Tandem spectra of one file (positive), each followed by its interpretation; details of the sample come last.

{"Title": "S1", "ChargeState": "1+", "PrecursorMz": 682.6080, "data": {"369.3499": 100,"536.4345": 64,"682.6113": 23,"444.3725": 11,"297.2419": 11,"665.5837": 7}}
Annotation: Lipid CE 18:2;O (C45H76O3, [M+NH4]+); chains and positions are not fixed. Confidence 0.91. RT = 9.7 min.
Peak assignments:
682.6113 C45H80NO3+ precursor
665.5837 C45H77O3+ (NH3 lost)
369.3499 C27H45+
297.2419 C18H33O3+

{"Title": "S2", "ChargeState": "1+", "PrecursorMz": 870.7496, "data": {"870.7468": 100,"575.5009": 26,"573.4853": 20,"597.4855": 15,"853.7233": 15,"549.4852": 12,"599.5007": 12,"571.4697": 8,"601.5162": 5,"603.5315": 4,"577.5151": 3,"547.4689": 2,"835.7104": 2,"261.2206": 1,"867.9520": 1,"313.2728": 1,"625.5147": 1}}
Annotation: Lipid: TG 52:5 (C55H96O6, [M+NH4]+). Only the total of carbons and double bonds is known. RT = 10.2 min.
Peak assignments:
870.7468 C55H100NO6+ precursor
853.7233 C55H97O6+ (NH3 lost)
835.7104 C55H95O5+ (H2O + NH3 lost)
625.5147 C41H69O4+
603.5315 C39H71O4+
601.5162 C39H69O4+
599.5007 C39H67O4+
597.4855 C39H65O4+
577.5151 C37H69O4+
575.5009 C37H67O4+
573.4853 C37H65O4+
571.4697 C37H63O4+
549.4852 C35H65O4+
547.4689 C35H63O4+
313.2728 C19H37O3+
261.2206 C18H29O+

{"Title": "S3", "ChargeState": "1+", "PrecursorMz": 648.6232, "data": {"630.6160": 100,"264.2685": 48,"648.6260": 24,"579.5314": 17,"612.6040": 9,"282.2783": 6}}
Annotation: Lipid: Cer 18:1;O2/24:1 (C42H81NO3, [M+H]+). RT = 8.5 min.
Peak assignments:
648.6260 C42H82NO3+ precursor
630.6160 C42H80NO2+ (H2O lost)
612.6040 C42H78NO+ (2 H2O lost)
282.2783 C18H36NO+
264.2685 C18H34N+

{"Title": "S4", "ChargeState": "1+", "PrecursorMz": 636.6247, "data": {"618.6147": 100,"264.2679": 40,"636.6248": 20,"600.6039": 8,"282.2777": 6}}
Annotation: ceramide; Cer 18:1;O2/23:0; C41H81NO3; [M+H]+. RT = 8.7 min.
Peak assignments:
636.6248 C41H82NO3+ precursor
618.6147 C41H80NO2+ (H2O lost)
600.6039 C41H78NO+ (2 H2O lost)
282.2777 C18H36NO+
264.2679 C18H34N+

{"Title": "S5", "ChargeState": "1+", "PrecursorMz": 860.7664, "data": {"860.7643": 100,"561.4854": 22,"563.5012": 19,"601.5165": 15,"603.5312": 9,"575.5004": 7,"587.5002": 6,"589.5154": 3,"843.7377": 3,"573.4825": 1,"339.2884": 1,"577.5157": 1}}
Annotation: Level 3: TG 51:3 | C54H98O6 | [M+NH4]+. RT = 10.4 min.
Peak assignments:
860.7643 C54H102NO6+ precursor
843.7377 C54H99O6+ (NH3 lost)
603.5312 C39H71O4+
601.5165 C39H69O4+
589.5154 C38H69O4+
587.5002 C38H67O4+
577.5157 C37H69O4+
575.5004 C37H67O4+
573.4825 C37H65O4+
563.5012 C36H67O4+
561.4854 C36H65O4+
339.2884 C21H39O3+

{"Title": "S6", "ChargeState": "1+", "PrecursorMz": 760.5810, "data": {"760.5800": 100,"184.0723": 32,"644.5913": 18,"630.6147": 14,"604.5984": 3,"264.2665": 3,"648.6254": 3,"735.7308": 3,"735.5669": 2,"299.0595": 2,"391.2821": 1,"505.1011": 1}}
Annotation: Level 3: PC 34:1 | C42H82NO8P | [M+H]+. RT = 8.6 min.
Peak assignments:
760.5800 C42H83NO8P+ precursor
604.5984 C40H78NO2+
391.2821 C24H39O4+
264.2665 C18H34N+
184.0723 C5H15NO4P+

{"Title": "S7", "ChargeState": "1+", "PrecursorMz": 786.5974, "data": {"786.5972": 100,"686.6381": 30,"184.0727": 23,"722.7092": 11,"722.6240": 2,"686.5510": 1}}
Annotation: PC 36:2, C44H84NO8P, [M+H]+; phosphatidylcholine by its class-specific fragments. RT = 9.1 min.
Peak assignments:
786.5972 C44H85NO8P+ precursor
184.0727 C5H15NO4P+

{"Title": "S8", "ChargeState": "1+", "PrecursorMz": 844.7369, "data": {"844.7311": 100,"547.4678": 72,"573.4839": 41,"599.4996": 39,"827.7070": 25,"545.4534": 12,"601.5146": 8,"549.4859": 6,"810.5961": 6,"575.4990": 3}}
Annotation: [M+NH4]+ of TG 50:4, C53H94O6 (rule-based lipid annotation). RT = 10.0 min.
Peak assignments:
844.7311 C53H98NO6+ precursor
827.7070 C53H95O6+ (NH3 lost)
601.5146 C39H69O4+
599.4996 C39H67O4+
575.4990 C37H67O4+
573.4839 C37H65O4+
549.4859 C35H65O4+
547.4678 C35H63O4+
545.4534 C35H61O4+

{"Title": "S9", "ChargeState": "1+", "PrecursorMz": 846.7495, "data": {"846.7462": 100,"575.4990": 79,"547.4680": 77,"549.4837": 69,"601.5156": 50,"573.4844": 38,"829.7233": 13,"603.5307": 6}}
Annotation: Level 3: TG 50:3 | C53H96O6 | [M+NH4]+. RT = 10.2 min.
Peak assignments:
846.7462 C53H100NO6+ precursor
829.7233 C53H97O6+ (NH3 lost)
603.5307 C39H71O4+
601.5156 C39H69O4+
575.4990 C37H67O4+
573.4844 C37H65O4+
549.4837 C35H65O4+
547.4680 C35H63O4+

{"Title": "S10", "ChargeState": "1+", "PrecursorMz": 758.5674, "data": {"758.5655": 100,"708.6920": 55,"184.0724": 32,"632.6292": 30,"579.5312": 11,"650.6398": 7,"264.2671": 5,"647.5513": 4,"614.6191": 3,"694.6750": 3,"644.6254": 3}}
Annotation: PC 34:2, C42H80NO8P, [M+H]+; phosphatidylcholine by its class-specific fragments. RT = 8.9 min.
Peak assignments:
758.5655 C42H81NO8P+ precursor
647.5513 C41H76O3P+
579.5312 C37H71O4+
264.2671 C18H34N+
184.0724 C5H15NO4P+

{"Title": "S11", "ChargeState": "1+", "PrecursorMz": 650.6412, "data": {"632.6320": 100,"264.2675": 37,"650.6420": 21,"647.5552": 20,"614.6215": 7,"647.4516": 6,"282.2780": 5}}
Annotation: Level 3: Cer 18:1;O2/24:0 | C42H83NO3 | [M+H]+. RT = 8.9 min.
Peak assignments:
650.6420 C42H84NO3+ precursor
632.6320 C42H82NO2+ (H2O lost)
614.6215 C42H80NO+ (2 H2O lost)
282.2780 C18H36NO+
264.2675 C18H34N+

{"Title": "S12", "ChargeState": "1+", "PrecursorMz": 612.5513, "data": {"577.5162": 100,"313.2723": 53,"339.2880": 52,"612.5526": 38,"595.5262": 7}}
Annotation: Lipid: DG 16:0_18:1 (C37H70O5, [M+NH4]+). RT = 8.0 min.
Peak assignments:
612.5526 C37H74NO5+ precursor
595.5262 C37H71O5+ (NH3 lost)
577.5162 C37H69O4+ (H2O + NH3 lost)
339.2880 C21H39O3+
313.2723 C19H37O3+

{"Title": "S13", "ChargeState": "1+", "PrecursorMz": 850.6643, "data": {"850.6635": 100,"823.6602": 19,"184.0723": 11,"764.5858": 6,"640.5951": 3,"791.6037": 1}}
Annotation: Lipid: PC O-42:5 (C50H92NO7P, [M+H]+). RT = 8.3 min.
Peak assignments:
850.6635 C50H93NO7P+ precursor
823.6602 C49H92O7P+ (HCN lost)
184.0723 C5H15NO4P+

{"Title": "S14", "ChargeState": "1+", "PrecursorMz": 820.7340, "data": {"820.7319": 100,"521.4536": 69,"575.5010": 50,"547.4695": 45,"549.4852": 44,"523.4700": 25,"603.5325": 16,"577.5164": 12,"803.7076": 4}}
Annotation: Level 3: TG 48:2 | C51H94O6 | [M+NH4]+. RT = 10.1 min.
Peak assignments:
820.7319 C51H98NO6+ precursor
803.7076 C51H95O6+ (NH3 lost)
603.5325 C39H71O4+
577.5164 C37H69O4+
575.5010 C37H67O4+
549.4852 C35H65O4+
547.4695 C35H63O4+
523.4700 C33H63O4+
521.4536 C33H61O4+

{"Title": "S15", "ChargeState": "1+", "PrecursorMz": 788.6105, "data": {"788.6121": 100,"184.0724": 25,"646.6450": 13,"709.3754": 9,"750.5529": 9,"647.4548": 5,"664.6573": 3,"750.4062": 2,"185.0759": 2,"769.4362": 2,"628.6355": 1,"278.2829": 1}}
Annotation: phosphatidylcholine; PC 36:1; C44H86NO8P; [M+H]+. RT = 9.1 min.
Peak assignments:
788.6121 C44H87NO8P+ precursor
664.6573 C43H86NO3+
646.6450 C43H84NO2+
628.6355 C43H82NO+
278.2829 C19H36N+
184.0724 C5H15NO4P+

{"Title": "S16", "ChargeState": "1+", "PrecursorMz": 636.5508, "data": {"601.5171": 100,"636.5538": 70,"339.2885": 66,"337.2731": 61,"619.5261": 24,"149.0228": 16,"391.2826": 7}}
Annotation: [M+NH4]+ of DG 18:1_18:2, C39H70O5 (rule-based lipid annotation). RT = 7.7 min.
Peak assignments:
636.5538 C39H74NO5+ precursor
619.5261 C39H71O5+ (NH3 lost)
601.5171 C39H69O4+ (H2O + NH3 lost)
339.2885 C21H39O3+
337.2731 C21H37O3+
149.0228 C8H5O3+

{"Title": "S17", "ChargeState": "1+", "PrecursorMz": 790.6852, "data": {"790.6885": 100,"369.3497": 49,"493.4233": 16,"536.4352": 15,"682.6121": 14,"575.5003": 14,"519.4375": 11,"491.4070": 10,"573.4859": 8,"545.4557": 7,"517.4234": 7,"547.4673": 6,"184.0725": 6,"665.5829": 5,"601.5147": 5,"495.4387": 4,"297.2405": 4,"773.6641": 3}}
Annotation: triacylglycerol; TG 46:3; C49H88O6; [M+NH4]+. Sum composition; the individual chains are not resolved. RT = 9.7 min.
Peak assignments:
790.6885 C49H92NO6+ precursor
773.6641 C49H89O6+ (NH3 lost)
601.5147 C39H69O4+
575.5003 C37H67O4+
573.4859 C37H65O4+
547.4673 C35H63O4+
545.4557 C35H61O4+
519.4375 C33H59O4+
517.4234 C33H57O4+
495.4387 C31H59O4+
493.4233 C31H57O4+
491.4070 C31H55O4+
369.3497 C27H45+
297.2405 C18H33O3+

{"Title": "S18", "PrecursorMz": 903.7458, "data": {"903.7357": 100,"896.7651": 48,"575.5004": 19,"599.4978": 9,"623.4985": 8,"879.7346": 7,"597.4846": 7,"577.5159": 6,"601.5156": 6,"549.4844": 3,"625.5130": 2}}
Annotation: Unknown. RT = 10.2 min

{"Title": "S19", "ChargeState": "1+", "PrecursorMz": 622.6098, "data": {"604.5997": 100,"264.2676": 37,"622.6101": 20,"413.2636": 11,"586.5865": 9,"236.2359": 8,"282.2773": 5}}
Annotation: Head-group and chain ions give ceramide: Cer 18:1;O2/22:0, C40H79NO3, [M+H]+. Double-bond positions are not determined. RT = 8.5 min.
Peak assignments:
622.6101 C40H80NO3+ precursor
604.5997 C40H78NO2+ (H2O lost)
586.5865 C40H76NO+ (2 H2O lost)
282.2773 C18H36NO+
264.2676 C18H34N+
236.2359 C16H30N+

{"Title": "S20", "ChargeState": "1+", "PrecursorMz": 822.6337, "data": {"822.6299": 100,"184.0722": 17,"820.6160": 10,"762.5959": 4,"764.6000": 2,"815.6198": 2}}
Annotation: Lipid: PC O-40:5 (C48H88NO7P, [M+H]+). Only the total of carbons and double bonds is known. RT = 7.5 min.
Peak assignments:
822.6299 C48H89NO7P+ precursor
184.0722 C5H15NO4P+

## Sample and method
Species: Homo sapiens
Run details: material: plasma
Data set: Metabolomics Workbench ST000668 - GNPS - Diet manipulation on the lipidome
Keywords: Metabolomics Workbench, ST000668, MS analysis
